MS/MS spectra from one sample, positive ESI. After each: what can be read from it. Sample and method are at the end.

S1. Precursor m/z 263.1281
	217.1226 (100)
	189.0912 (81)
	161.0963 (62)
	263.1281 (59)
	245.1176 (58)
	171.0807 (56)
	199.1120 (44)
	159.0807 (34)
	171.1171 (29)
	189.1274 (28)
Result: C15H19O4+; most likely C15H18O4 as [M+H]+. No structure assigned. Likely class: Prenol lipids. (p = 0.83). Eluted at 7.5 min.
Assigned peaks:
  159.0807 C11H11O+
  161.0963 C11H13O+
  171.0807 C12H11O+
  171.1171 C13H15+
  189.0912 C12H13O2+
  189.1274 C13H17O+
  199.1120 C14H15O+
  217.1226 C14H17O2+
  245.1176 C15H17O3+
  263.1281 precursor

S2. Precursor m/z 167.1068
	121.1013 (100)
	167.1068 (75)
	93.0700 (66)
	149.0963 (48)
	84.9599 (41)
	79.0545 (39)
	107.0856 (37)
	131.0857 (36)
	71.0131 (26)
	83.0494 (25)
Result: Composition C10H15O2+; not identified further. (p = 1.00). Eluted at 7.5 min.
Assigned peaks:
  71.0131 C3H3O2+
  79.0545 C6H7+
  83.0494 C5H7O+
  93.0700 C7H9+
  107.0856 C8H11+
  121.1013 C9H13+
  131.0857 C10H11+
  149.0963 C10H13O+
  167.1068 precursor

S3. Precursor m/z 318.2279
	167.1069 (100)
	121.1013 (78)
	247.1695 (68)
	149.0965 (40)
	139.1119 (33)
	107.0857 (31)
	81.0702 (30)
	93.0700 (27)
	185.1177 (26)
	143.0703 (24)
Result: Composition C16H32NO5+; not identified further. (p = 0.98). Eluted at 7.5 min.
Assigned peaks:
  81.0702 C6H9+
  93.0700 C7H9+
  107.0857 C8H11+
  121.1013 C9H13+
  139.1119 C9H15O+
  143.0703 C7H11O3+
  149.0965 C10H13O+
  167.1069 C10H15O2+
  185.1177 C10H17O3+
  247.1695 C16H23O2+

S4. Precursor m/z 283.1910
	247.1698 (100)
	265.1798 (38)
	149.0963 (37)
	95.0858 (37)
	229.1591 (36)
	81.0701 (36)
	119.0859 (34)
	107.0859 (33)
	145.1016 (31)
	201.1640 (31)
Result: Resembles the [M+H-H2O]+ spectrum of FA 18:2;O3 (m/z 311.2217); the precursor differs by -C2H4. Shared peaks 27, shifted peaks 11. That gives C16H27O4+. The formula is firmer than the structure. Eluted at 7.5 min.
Assigned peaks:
  81.0701 C6H9+
  95.0858 C7H11+
  107.0859 C8H11+
  119.0859 C9H11+
  145.1016 C11H13+
  149.0963 C10H13O+
  201.1640 C15H21+
  229.1591 C16H21O+
  247.1698 C16H23O2+
  265.1798 C16H25O3+

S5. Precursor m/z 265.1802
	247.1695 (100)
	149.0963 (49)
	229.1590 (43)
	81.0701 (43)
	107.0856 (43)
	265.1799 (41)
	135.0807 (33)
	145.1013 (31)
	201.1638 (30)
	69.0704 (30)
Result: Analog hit: FA 18:2;O3 | [M+H-2H2O]+ | delta -28.0313 | -C2H4. (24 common, 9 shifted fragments) That gives C16H25O3+. The formula is firmer than the structure. May be an in-source fragment of S4. Eluted at 7.6 min.
Assigned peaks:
  69.0704 C5H9+
  81.0701 C6H9+
  107.0856 C8H11+
  135.0807 C9H11O+
  145.1013 C11H13+
  149.0963 C10H13O+
  201.1638 C15H21+
  229.1590 C16H21O+
  247.1695 C16H23O2+
  265.1799 precursor

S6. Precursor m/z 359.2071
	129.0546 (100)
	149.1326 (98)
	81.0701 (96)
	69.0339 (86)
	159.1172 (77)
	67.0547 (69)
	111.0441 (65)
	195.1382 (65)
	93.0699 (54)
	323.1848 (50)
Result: Precursor ion composition C18H31O7+; no structure assigned. Eluted at 7.6 min.
Assigned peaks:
  67.0547 C5H7+
  69.0339 C4H5O+
  81.0701 C6H9+
  93.0699 C7H9+
  111.0441 C6H7O2+
  129.0546 C6H9O3+
  149.1326 C11H17+
  159.1172 C12H15+
  195.1382 C12H19O2+
  323.1848 C18H27O5+

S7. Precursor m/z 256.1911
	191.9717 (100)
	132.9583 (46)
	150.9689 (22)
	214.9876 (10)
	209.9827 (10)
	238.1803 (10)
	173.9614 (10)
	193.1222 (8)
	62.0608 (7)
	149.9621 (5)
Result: Unassigned. Eluted at 7.6 min.

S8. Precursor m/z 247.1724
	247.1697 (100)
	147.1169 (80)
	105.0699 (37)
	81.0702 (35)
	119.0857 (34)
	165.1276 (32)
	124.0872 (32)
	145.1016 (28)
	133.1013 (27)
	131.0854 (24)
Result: Composition C16H23O2+; not identified further. (p = 0.92). Eluted at 7.6 min.
Assigned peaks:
  81.0702 C6H9+
  105.0699 C8H9+
  119.0857 C9H11+
  131.0854 C10H11+
  133.1013 C10H13+
  145.1016 C11H13+
  147.1169 C11H15+
  165.1276 C11H17O+
  247.1697 precursor

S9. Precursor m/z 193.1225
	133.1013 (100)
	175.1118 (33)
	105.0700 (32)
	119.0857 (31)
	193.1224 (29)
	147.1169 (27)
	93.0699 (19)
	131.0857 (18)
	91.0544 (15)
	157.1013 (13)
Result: Composition C12H17O2+; not identified further. (p = 1.00). Eluted at 7.6 min.
Assigned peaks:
  91.0544 C7H7+
  93.0699 C7H9+
  105.0700 C8H9+
  119.0857 C9H11+
  131.0857 C10H11+
  133.1013 C10H13+
  147.1169 C11H15+
  157.1013 C12H13+
  175.1118 C12H15O+
  193.1224 precursor

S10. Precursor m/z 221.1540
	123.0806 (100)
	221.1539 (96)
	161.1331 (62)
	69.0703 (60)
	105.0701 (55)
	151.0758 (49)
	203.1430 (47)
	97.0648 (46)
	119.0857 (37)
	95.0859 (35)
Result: Composition C14H21O2+; not identified further. (p = 1.00). Eluted at 7.6 min.
Assigned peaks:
  69.0703 C5H9+
  95.0859 C7H11+
  97.0648 C6H9O+
  105.0701 C8H9+
  119.0857 C9H11+
  123.0806 C8H11O+
  151.0758 C9H11O2+
  161.1331 C12H17+
  203.1430 C14H19O+
  221.1539 precursor

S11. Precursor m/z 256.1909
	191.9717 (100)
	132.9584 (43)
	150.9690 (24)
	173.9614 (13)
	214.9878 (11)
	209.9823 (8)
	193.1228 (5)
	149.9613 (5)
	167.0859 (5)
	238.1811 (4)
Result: Unassigned. Eluted at 7.7 min.

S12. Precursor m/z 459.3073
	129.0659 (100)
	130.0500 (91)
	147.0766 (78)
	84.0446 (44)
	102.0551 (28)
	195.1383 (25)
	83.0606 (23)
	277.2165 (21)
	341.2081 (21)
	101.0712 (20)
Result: C23H43N2O7+; most likely C23H42N2O7 as [M+H]+. No structure assigned. Likely class: Carboxylic acids and derivatives. (p = 0.94). Eluted at 7.8 min.
Assigned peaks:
  83.0606 C4H7N2+
  84.0446 C4H6NO+
  101.0712 C4H9N2O+
  102.0551 C4H8NO2+
  129.0659 C5H9N2O2+
  130.0500 C5H8NO3+
  147.0766 C5H11N2O3+
  195.1383 C12H19O2+
  277.2165 C18H29O2+
  341.2081 C17H29N2O5+

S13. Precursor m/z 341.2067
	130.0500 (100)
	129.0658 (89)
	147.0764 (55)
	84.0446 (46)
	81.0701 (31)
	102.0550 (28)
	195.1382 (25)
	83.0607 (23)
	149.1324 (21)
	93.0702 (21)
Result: Composition C17H29N2O5+; not identified further. Likely class: Carboxylic acids and derivatives. (p = 0.92) Co-elutes with S12, which gives this ion as a fragment: possibly formed in the source. Eluted at 7.9 min.
Assigned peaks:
  81.0701 C6H9+
  83.0607 C4H7N2+
  84.0446 C4H6NO+
  93.0702 C7H9+
  102.0550 C4H8NO2+
  129.0658 C5H9N2O2+
  130.0500 C5H8NO3+
  147.0764 C5H11N2O3+
  149.1324 C11H17+
  195.1382 C12H19O2+

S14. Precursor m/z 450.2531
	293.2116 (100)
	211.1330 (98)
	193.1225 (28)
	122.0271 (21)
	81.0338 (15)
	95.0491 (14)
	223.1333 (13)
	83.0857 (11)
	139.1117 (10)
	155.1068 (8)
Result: C21H40NO7S+; most likely C21H39NO7S as [M+H]+. No structure assigned. (p = 0.97). Eluted at 7.9 min.
Assigned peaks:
  81.0338 C5H5O+
  83.0857 C6H11+
  95.0491 C6H7O+
  122.0271 C3H8NO2S+
  139.1117 C9H15O+
  155.1068 C9H15O2+
  193.1225 C12H17O2+
  211.1330 C12H19O3+
  223.1333 C13H19O3+
  293.2116 C18H29O3+

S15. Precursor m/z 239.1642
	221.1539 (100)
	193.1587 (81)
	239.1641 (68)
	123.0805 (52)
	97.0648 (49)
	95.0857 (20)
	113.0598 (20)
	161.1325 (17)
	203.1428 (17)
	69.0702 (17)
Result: Composition C14H23O3+; not identified further. (p = 1.00). Eluted at 7.9 min.
Assigned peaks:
  69.0702 C5H9+
  95.0857 C7H11+
  97.0648 C6H9O+
  113.0598 C6H9O2+
  123.0805 C8H11O+
  161.1325 C12H17+
  193.1587 C13H21O+
  203.1428 C14H19O+
  221.1539 C14H21O2+
  239.1641 precursor

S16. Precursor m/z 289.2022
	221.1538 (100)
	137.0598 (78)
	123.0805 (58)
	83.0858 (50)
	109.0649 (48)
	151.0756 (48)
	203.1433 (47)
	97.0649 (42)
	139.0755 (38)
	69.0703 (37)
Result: Formula only (level 4): C14H24O4, [M+CH3OH+H]+. Eluted at 7.9 min.
Assigned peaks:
  69.0703 C5H9+
  83.0858 C6H11+
  97.0649 C6H9O+
  109.0649 C7H9O+
  123.0805 C8H11O+
  137.0598 C8H9O2+
  139.0755 C8H11O2+
  151.0756 C9H11O2+
  203.1433 C14H19O+
  221.1538 C14H21O2+

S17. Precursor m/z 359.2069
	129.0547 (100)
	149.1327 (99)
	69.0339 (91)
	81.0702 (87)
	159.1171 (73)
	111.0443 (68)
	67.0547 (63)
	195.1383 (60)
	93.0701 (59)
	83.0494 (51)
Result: Composition C18H31O7+; not identified further. (p = 0.90). Eluted at 7.9 min.
Assigned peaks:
  67.0547 C5H7+
  69.0339 C4H5O+
  81.0702 C6H9+
  83.0494 C5H7O+
  93.0701 C7H9+
  111.0443 C6H7O2+
  129.0547 C6H9O3+
  149.1327 C11H17+
  159.1171 C12H15+
  195.1383 C12H19O2+

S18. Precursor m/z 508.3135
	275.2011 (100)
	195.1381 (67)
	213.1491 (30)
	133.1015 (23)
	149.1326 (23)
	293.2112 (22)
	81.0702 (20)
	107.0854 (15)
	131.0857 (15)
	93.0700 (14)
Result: C24H46NO10+; most likely C24H42O10 as [M+NH4]+. No structure assigned. Likely class: Fatty Acyls. (p = 0.97). Eluted at 8.0 min.
Assigned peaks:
  81.0702 C6H9+
  93.0700 C7H9+
  107.0854 C8H11+
  131.0857 C10H11+
  133.1015 C10H13+
  149.1326 C11H17+
  195.1381 C12H19O2+
  213.1491 C12H21O3+
  275.2011 C18H27O2+

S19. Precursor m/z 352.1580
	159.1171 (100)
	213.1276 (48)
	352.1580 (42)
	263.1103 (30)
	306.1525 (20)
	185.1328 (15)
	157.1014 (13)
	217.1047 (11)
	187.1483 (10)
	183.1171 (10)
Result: Level 2: Dehydrocostuslacton-Cysteine | C18H25NO4S | [M+H]+ | C=C1CCC2C(CSCC(N)C(=O)O)C(=O)OC2C2C(=C)CCC12. Eluted at 8.0 min.
Assigned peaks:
  157.1014 C12H13+
  159.1171 C12H15+
  183.1171 C14H15+
  185.1328 C14H17+
  187.1483 C14H19+
  213.1276 C15H17O+
  217.1047 C14H17S+
  263.1103 C15H19O2S+ (piece *SCC1C(=O)OC2C1CCC(=C)C1CCC(=C)C12)
  306.1525 C17H24NO2S+
  352.1580 precursor

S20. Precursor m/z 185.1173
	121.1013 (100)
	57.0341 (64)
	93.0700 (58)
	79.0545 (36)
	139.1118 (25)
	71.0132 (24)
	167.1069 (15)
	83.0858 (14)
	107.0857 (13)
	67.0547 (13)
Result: Composition C10H17O3+; not identified further. (p = 1.00). Eluted at 8.0 min.
Assigned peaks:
  57.0341 C3H5O+
  67.0547 C5H7+
  71.0132 C3H3O2+
  79.0545 C6H7+
  83.0858 C6H11+
  93.0700 C7H9+
  107.0857 C8H11+
  121.1013 C9H13+
  139.1118 C9H15O+
  167.1069 C10H15O2+

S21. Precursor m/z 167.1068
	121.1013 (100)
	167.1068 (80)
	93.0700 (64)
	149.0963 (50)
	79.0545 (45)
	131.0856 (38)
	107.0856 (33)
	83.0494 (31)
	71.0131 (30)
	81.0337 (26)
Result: Composition C10H15O2+; not identified further. (p = 1.00). Eluted at 8.0 min.
Assigned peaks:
  71.0131 C3H3O2+
  79.0545 C6H7+
  81.0337 C5H5O+
  83.0494 C5H7O+
  93.0700 C7H9+
  107.0856 C8H11+
  121.1013 C9H13+
  131.0856 C10H11+
  149.0963 C10H13O+
  167.1068 precursor

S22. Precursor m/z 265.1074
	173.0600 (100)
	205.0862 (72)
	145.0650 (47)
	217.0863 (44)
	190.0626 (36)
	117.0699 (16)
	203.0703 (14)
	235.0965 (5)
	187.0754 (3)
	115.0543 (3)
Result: Composition C14H17O5+; not identified further. (p = 1.00). Eluted at 8.1 min.
Assigned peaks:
  117.0699 C9H9+
  145.0650 C10H9O+
  173.0600 C11H9O2+
  190.0626 C11H10O3+•
  203.0703 C12H11O3+
  205.0862 C12H13O3+
  217.0863 C13H13O3+
  235.0965 C13H15O4+

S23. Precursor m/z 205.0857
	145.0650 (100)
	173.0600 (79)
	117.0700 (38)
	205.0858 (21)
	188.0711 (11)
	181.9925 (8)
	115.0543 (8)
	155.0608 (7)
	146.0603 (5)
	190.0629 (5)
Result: Level 3: related to the [M+H-H2O]+ ion of Sinapyl alcohol, COc1cc(C=CCO)cc(OC)c1O, with +C (+12.0000 Da). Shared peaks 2, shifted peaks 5. That gives C12H13O3+. The link is tentative. Co-elutes with S22, which gives this ion as a fragment: possibly formed in the source. Eluted at 8.1 min.
Assigned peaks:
  115.0543 C9H7+
  117.0700 C9H9+
  145.0650 C10H9O+
  173.0600 C11H9O2+
  205.0858 precursor

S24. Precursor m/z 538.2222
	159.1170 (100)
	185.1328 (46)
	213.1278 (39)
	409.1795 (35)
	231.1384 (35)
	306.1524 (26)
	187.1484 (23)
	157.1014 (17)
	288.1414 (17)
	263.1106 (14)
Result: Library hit: C=C1CCC2C(CSCC(NC(=O)CCC(N)C(=O)O)C(=O)NCC(=O)O)C(=O)OC2C2C(=C)CCC12; C25H35N3O8S; [M+H]+. Eluted at 8.1 min.
Assigned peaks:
  157.1014 C12H13+
  159.1170 C12H15+
  185.1328 C14H17+
  187.1484 C14H19+
  213.1278 C15H17O+
  231.1384 C15H19O2+ (piece *CC1C(=O)OC2C1CCC(=C)C1CCC(=C)C12)
  263.1106 C15H19O2S+ (piece *SCC1C(=O)OC2C1CCC(=C)C1CCC(=C)C12)
  306.1524 C17H24NO2S+
  409.1795 C20H29N2O5S+

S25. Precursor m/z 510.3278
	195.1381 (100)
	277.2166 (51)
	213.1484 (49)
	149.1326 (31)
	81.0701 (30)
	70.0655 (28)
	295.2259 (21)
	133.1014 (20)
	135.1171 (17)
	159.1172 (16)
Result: Composition C24H48NO10+; not identified further. Likely class: Fatty Acyls. (p = 0.99). Eluted at 8.1 min.
Assigned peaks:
  81.0701 C6H9+
  133.1014 C10H13+
  135.1171 C10H15+
  149.1326 C11H17+
  159.1172 C12H15+
  195.1381 C12H19O2+
  213.1484 C12H21O3+
  277.2166 C18H29O2+

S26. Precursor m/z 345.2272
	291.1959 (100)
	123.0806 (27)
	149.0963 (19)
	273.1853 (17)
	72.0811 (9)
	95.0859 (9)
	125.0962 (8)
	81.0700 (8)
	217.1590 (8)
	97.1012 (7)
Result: C18H33O6+; most likely C18H32O6 as [M+H]+. No structure assigned. (p = 0.86). Eluted at 8.1 min.
Candidates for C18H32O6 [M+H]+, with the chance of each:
  delta14-10-PhytoF, CCC(O)C=CC1OC(C(O)CCCCCCCC(=O)O)CC1O 7%
  FA 18:2+4O, CCC(O)C1CC(O)C(C=CC(O)CCCCCCCC(=O)O)O1 6%
  delta10-13-PhytoF, CCC1OC(C(O)C=CC(O)CCCCCCCC(=O)O)CC1O 4%
  delta14-9-PhytoF, CCC(O)C=CC(O)C1CC(O)C(CCCCCCCC(=O)O)O1 4%
  other 79%
Assigned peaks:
  81.0700 C6H9+
  95.0859 C7H11+
  97.1012 C7H13+
  123.0806 C8H11O+
  125.0962 C8H13O+
  149.0963 C10H13O+
  217.1590 C15H21O+
  273.1853 C18H25O2+
  291.1959 C18H27O3+

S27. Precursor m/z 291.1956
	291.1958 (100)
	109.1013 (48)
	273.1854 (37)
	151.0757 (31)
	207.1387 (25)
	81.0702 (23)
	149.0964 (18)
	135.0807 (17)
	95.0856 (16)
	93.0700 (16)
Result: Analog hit: FA 18:3;O2 | [M+H-H2O]+ | delta -2.0157 | -H2. 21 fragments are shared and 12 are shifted. That gives C18H27O3+. The formula is firmer than the structure. May be an in-source fragment of S26. Eluted at 8.1 min.
Assigned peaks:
  81.0702 C6H9+
  93.0700 C7H9+
  95.0856 C7H11+
  109.1013 C8H13+
  135.0807 C9H11O+
  149.0964 C10H13O+
  273.1854 C18H25O2+
  291.1958 precursor

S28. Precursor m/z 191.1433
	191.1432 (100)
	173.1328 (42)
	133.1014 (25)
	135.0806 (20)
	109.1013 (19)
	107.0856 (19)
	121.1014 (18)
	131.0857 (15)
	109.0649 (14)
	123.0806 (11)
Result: Composition C13H19O+; not identified further. (p = 1.00). Eluted at 8.1 min.
Assigned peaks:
  107.0856 C8H11+
  109.0649 C7H9O+
  109.1013 C8H13+
  121.1014 C9H13+
  123.0806 C8H11O+
  131.0857 C10H11+
  133.1014 C10H13+
  135.0806 C9H11O+
  173.1328 C13H17+
  191.1432 precursor

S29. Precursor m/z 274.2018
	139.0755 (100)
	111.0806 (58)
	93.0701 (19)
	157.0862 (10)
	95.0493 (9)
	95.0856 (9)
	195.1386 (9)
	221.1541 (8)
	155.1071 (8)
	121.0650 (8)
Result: Composition C14H28NO4+; not identified further. (p = 1.00). Eluted at 8.2 min.
Assigned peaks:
  93.0701 C7H9+
  95.0493 C6H7O+
  95.0856 C7H11+
  111.0806 C7H11O+
  121.0650 C8H9O+
  139.0755 C8H11O2+
  155.1071 C9H15O2+
  157.0862 C8H13O3+
  195.1386 C12H19O2+
  221.1541 C14H21O2+

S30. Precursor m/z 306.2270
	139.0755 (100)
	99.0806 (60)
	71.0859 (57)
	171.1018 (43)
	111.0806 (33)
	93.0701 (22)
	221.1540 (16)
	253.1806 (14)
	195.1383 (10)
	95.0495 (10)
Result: C15H32NO5+; most likely C15H28O5 as [M+NH4]+. No structure assigned. (p = 0.97). Eluted at 8.2 min.
Assigned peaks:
  71.0859 C5H11+
  93.0701 C7H9+
  95.0495 C6H7O+
  99.0806 C6H11O+
  111.0806 C7H11O+
  139.0755 C8H11O2+
  195.1383 C12H19O2+
  221.1540 C14H21O2+
  253.1806 C15H25O3+

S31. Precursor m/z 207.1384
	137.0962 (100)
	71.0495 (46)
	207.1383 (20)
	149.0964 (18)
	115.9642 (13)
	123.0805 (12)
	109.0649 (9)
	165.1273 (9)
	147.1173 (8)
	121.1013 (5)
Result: Composition C13H19O2+; not identified further. (p = 1.00). Eluted at 8.2 min.
Assigned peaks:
  71.0495 C4H7O+
  109.0649 C7H9O+
  121.1013 C9H13+
  123.0805 C8H11O+
  137.0962 C9H13O+
  147.1173 C11H15+
  149.0964 C10H13O+
  165.1273 C11H17O+
  207.1383 precursor

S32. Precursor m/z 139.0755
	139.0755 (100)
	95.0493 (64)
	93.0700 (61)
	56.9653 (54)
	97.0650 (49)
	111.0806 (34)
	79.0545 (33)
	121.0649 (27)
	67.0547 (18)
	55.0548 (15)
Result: Composition C8H11O2+; not identified further. (p = 1.00). Eluted at 8.2 min.
Assigned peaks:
  55.0548 C4H7+
  67.0547 C5H7+
  79.0545 C6H7+
  93.0700 C7H9+
  95.0493 C6H7O+
  97.0650 C6H9O+
  111.0806 C7H11O+
  121.0649 C8H9O+
  139.0755 precursor

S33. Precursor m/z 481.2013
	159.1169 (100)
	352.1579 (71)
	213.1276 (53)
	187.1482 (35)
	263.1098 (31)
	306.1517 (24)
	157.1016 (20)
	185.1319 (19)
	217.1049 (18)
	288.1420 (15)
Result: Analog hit: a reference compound | C=C1CCC2C(CSCC(NC(=O)CCC(N)C(=O)O)C(=O)NCC(=O)O)C(=O)OC2C2C(=C)CCC12 | [M+H]+ | delta -57.0215 | -C2H3NO. (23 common, 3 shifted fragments) That gives C23H32N2O7S ([M+H]+). Likely change: a glycine residue removed. The scaffold is a hypothesis. Eluted at 8.3 min.
Assigned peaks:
  157.1016 C12H13+
  159.1169 C12H15+
  185.1319 C14H17+
  187.1482 C14H19+
  213.1276 C15H17O+
  217.1049 C14H17S+
  263.1098 C15H19O2S+
  288.1420 C17H22NOS+
  306.1517 C17H24NO2S+
  352.1579 C18H26NO4S+

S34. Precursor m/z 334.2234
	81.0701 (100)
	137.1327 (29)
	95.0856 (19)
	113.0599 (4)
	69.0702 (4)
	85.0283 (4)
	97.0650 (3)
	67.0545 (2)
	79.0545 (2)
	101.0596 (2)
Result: C16H32NO6+; most likely C16H28O6 as [M+NH4]+. No structure assigned. (p = 0.97). Eluted at 8.3 min.
Candidates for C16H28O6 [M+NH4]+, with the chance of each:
  linalool glucoside, C=CC(C)(CCC=C(C)C)OC1OC(CO)C(O)C(O)C1O 9%
  Geranyl beta-D-glucopyranoside, CC(C)=CCCC(C)=CCOC1OC(CO)C(O)C(O)C1O 6%
  other 85%
Assigned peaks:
  81.0701 C6H9+
  95.0856 C7H11+
  137.1327 C10H17+

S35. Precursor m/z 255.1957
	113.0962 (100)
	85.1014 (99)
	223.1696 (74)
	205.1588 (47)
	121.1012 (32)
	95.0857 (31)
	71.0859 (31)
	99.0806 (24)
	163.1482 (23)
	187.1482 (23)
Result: Composition C15H27O3+; not identified further. (p = 1.00). Eluted at 8.5 min.
Assigned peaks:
  71.0859 C5H11+
  85.1014 C6H13+
  95.0857 C7H11+
  99.0806 C6H11O+
  113.0962 C7H13O+
  121.1012 C9H13+
  163.1482 C12H19+
  187.1482 C14H19+
  205.1588 C14H21O+
  223.1696 C14H23O2+

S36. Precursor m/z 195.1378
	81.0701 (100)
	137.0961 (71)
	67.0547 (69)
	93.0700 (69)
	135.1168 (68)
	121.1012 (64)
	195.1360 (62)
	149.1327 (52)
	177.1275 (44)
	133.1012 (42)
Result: Unknown. Eluted at 8.5 min.

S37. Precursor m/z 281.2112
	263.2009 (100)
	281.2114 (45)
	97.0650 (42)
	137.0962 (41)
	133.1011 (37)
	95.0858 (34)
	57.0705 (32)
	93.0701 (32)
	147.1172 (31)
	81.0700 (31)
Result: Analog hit: FA 18:2;O3 | [M+H-2H2O]+ | delta -12.0000 | -C. (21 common, 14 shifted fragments) Ion formula C17H29O3+. The formula is firmer than the structure. Eluted at 8.5 min.
Assigned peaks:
  57.0705 C4H9+
  81.0700 C6H9+
  93.0701 C7H9+
  95.0858 C7H11+
  97.0650 C6H9O+
  133.1011 C10H13+
  137.0962 C9H13O+
  147.1172 C11H15+
  263.2009 C17H27O2+
  281.2114 precursor

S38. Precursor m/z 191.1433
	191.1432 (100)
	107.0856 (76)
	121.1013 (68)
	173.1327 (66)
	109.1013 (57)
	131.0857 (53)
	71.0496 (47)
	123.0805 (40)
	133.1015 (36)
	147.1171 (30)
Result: Composition C13H19O+; not identified further. (p = 1.00). Eluted at 8.6 min.
Candidates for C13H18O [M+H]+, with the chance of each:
  4-(2,6,6-trimethylcyclohex-2-en-1-ylidene)but-3-en-2-one, CC(=O)C=C=C1C(C)=CCCC1(C)C 25%
  4-(6,6-dimethyl-2-bicyclo[3.1.1]hept-2-enyl)but-3-en-2-one, CC(=O)C=CC1=CCC2CC1C2(C)C 7%
  6,10-dimethylundeca-3,5,7,9-tetraen-2-one, CC(=O)C=CC=C(C)C=CC=C(C)C 4%
  CC(=O)C=CC1=C(C)CC2C1C2(C)C 4%
  other 60%
Assigned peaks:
  71.0496 C4H7O+
  107.0856 C8H11+
  109.1013 C8H13+
  121.1013 C9H13+
  123.0805 C8H11O+
  131.0857 C10H11+
  133.1015 C10H13+
  147.1171 C11H15+
  173.1327 C13H17+
  191.1432 precursor

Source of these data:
Organism or sample type: Bacteroides thetaiotaomicron
Acquired on: Q Exactive
Preparation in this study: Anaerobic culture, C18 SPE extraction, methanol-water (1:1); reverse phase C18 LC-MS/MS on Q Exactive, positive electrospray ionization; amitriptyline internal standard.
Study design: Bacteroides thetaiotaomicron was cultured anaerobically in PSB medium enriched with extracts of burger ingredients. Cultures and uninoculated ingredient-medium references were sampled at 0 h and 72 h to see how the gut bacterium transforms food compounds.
Sample: strain: VPI-5482; extract: C18 SPE, methanol-water (1:1); method: C18 reverse phase, positive mode, Q Exactive; treatment: Lettuce extract; time: 72 h; medium: PSB
Data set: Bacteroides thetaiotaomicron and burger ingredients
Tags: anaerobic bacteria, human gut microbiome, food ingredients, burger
